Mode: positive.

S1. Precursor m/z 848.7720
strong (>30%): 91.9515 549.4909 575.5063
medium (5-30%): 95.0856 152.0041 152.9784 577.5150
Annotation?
Level 3: TG 50:2 | C53H98O6 | [M+NH4]+. Sum composition; the individual chains are not resolved. It comes off at 24.6 min. Collision energy 27.5.
Assigned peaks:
  575.5063 = C37H67O4+
  549.4909 = C35H65O4+
  95.0856 = C7H11+

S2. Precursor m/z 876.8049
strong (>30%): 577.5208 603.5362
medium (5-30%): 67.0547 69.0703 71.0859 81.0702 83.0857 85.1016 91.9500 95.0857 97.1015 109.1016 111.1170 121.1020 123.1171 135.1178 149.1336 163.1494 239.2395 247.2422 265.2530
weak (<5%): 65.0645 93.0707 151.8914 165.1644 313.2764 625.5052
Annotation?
triacylglycerol; TG 52:2; C55H102O6; [M+NH4]+. It comes off at 25.0 min. Collision energy 27.5.
Assigned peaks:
  603.5362 = C39H71O4+
  577.5208 = C37H69O4+
  313.2764 = C19H37O3+
  265.2530 = C18H33O+
  247.2422 = C18H31+
  239.2395 = C16H31O+
  165.1644 = C12H21+
  163.1494 = C12H19+
  149.1336 = C11H17+
  135.1178 = C10H15+
  123.1171 = C9H15+
  121.1020 = C9H13+
  111.1170 = C8H15+
  109.1016 = C8H13+
  97.1015 = C7H13+
  95.0857 = C7H11+
  93.0707 = C7H9+
  85.1016 = C6H13+
  83.0857 = C6H11+
  81.0702 = C6H9+
  71.0859 = C5H11+
  69.0703 = C5H9+
  67.0547 = C5H7+

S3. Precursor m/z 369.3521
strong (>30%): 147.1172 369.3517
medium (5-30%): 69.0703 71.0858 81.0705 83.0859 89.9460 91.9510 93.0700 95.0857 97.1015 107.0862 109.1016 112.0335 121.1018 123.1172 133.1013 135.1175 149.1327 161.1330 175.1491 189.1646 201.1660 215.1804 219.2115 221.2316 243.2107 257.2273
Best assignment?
Ion formula C27H45+; adduct and structure open. Class: Steroids and steroid derivatives. It comes off at 25.0 min. Collision energy 27.5.
Assigned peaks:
  369.3517 = C27H45+ (precursor)
  257.2273 = C19H29+
  243.2107 = C18H27+
  219.2115 = C16H27+
  215.1804 = C16H23+
  201.1660 = C15H21+
  189.1646 = C14H21+
  175.1491 = C13H19+
  161.1330 = C12H17+
  149.1327 = C11H17+
  147.1172 = C11H15+
  135.1175 = C10H15+
  133.1013 = C10H13+
  123.1172 = C9H15+
  121.1018 = C9H13+
  109.1016 = C8H13+
  107.0862 = C8H11+
  97.1015 = C7H13+
  95.0857 = C7H11+
  93.0700 = C7H9+
  83.0859 = C6H11+
  81.0705 = C6H9+
  71.0858 = C5H11+
  69.0703 = C5H9+

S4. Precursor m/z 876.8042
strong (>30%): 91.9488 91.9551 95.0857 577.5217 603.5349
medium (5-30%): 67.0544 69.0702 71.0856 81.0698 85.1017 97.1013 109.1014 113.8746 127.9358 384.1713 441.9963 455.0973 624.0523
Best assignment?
Level 3: TG 52:2 | C55H102O6 | [M+NH4]+. It comes off at 25.3 min. Collision energy 27.5.
Assigned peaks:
  603.5349 = C39H71O4+
  577.5217 = C37H69O4+
  109.1014 = C8H13+
  97.1013 = C7H13+
  95.0857 = C7H11+
  85.1017 = C6H13+
  81.0698 = C6H9+
  71.0856 = C5H11+
  69.0702 = C5H9+
  67.0544 = C5H7+

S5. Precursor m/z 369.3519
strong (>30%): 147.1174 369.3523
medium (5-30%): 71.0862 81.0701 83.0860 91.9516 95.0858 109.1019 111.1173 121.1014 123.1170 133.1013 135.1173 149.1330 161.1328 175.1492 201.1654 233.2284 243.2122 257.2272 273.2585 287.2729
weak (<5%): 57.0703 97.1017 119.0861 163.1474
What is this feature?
Ion formula C27H45+; adduct and structure open. Class: Steroids and steroid derivatives. It comes off at 25.4 min. Collision energy 27.5.
Assigned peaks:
  369.3523 = C27H45+ (precursor)
  287.2729 = C21H35+
  273.2585 = C20H33+
  257.2272 = C19H29+
  243.2122 = C18H27+
  233.2284 = C17H29+
  201.1654 = C15H21+
  175.1492 = C13H19+
  163.1474 = C12H19+
  161.1328 = C12H17+
  149.1330 = C11H17+
  147.1174 = C11H15+
  135.1173 = C10H15+
  133.1013 = C10H13+
  123.1170 = C9H15+
  121.1014 = C9H13+
  119.0861 = C9H11+
  111.1173 = C8H15+
  109.1019 = C8H13+
  97.1017 = C7H13+
  95.0858 = C7H11+
  83.0860 = C6H11+
  81.0701 = C6H9+
  71.0862 = C5H11+
  57.0703 = C4H9+

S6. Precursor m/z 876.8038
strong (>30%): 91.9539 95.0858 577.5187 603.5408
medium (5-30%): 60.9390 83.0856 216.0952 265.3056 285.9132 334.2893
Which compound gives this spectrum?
[M+NH4]+ of TG 52:2, C55H102O6 (rule-based lipid annotation). Only the total of carbons and double bonds is known. It comes off at 26.1 min. Collision energy 27.5.
Assigned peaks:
  603.5408 = C39H71O4+
  577.5187 = C37H69O4+
  95.0858 = C7H11+
  83.0856 = C6H11+

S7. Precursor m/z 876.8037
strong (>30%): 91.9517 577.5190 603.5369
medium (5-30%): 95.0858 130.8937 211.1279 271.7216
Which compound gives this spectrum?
[M+NH4]+ of TG 52:2, C55H102O6 (rule-based lipid annotation). Sum composition; the individual chains are not resolved. It comes off at 26.5 min. Collision energy 27.5.
Assigned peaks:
  603.5369 = C39H71O4+
  577.5190 = C37H69O4+
  95.0858 = C7H11+

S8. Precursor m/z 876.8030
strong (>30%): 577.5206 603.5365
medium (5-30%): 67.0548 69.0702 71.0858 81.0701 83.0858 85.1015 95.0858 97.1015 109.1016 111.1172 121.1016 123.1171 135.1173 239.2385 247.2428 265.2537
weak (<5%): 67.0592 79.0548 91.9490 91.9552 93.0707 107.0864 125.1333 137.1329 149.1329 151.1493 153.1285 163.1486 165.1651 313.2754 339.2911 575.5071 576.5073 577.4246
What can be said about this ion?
Lipid: TG 52:2 (C55H102O6, [M+NH4]+). It comes off at 26.9 min. Collision energy 27.5.
Assigned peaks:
  603.5365 = C39H71O4+
  577.5206 = C37H69O4+
  265.2537 = C18H33O+
  247.2428 = C18H31+
  239.2385 = C16H31O+
  149.1329 = C11H17+
  137.1329 = C10H17+
  135.1173 = C10H15+
  123.1171 = C9H15+
  121.1016 = C9H13+
  111.1172 = C8H15+
  109.1016 = C8H13+
  97.1015 = C7H13+
  95.0858 = C7H11+
  85.1015 = C6H13+
  83.0858 = C6H11+
  81.0701 = C6H9+
  71.0858 = C5H11+
  69.0702 = C5H9+
  67.0548 = C5H7+

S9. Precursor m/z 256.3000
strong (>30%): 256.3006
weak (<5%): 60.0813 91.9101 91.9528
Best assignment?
Ion formula C17H38N+; adduct and structure open. Class: Organonitrogen compounds. It comes off at 27.0 min. Collision energy 27.5.
Assigned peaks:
  256.3006 = C17H38N+ (precursor)
  60.0813 = C3H10N+

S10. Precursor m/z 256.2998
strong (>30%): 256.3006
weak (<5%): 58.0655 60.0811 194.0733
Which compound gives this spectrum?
Ion formula C17H38N+; adduct and structure open. Class: Organonitrogen compounds. It comes off at 27.4 min. Collision energy 27.5.
Assigned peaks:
  256.3006 = C17H38N+ (precursor)
  60.0811 = C3H10N+
  58.0655 = C3H8N+

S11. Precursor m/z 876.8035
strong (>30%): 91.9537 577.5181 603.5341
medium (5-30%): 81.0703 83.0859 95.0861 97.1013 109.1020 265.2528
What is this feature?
Level 3: TG 52:2 | C55H102O6 | [M+NH4]+. Sum composition; the individual chains are not resolved. It comes off at 28.2 min. Collision energy 27.5.
Assigned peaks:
  603.5341 = C39H71O4+
  577.5181 = C37H69O4+
  265.2528 = C18H33O+
  109.1020 = C8H13+
  97.1013 = C7H13+
  95.0861 = C7H11+
  83.0859 = C6H11+
  81.0703 = C6H9+

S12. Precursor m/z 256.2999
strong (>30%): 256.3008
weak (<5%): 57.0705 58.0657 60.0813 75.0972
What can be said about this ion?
Ion formula C17H38N+; adduct and structure open. Class: Organonitrogen compounds. It comes off at 29.9 min. Collision energy 27.5.
Assigned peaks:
  256.3008 = C17H38N+ (precursor)
  60.0813 = C3H10N+
  58.0657 = C3H8N+
  57.0705 = C4H9+

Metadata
Sample origin: Mus musculus
Acquired on: Thermo Q Exactive Orbitrap
Sample: treatment: vehicle; material: blood plasma; medium: linoleic acid-enriched diet; diet: LA; sample source: Plasma; chromatography: Reversed phase; Thermo Acclaim C30 (150 x 2.1mm,3um)
Dataset: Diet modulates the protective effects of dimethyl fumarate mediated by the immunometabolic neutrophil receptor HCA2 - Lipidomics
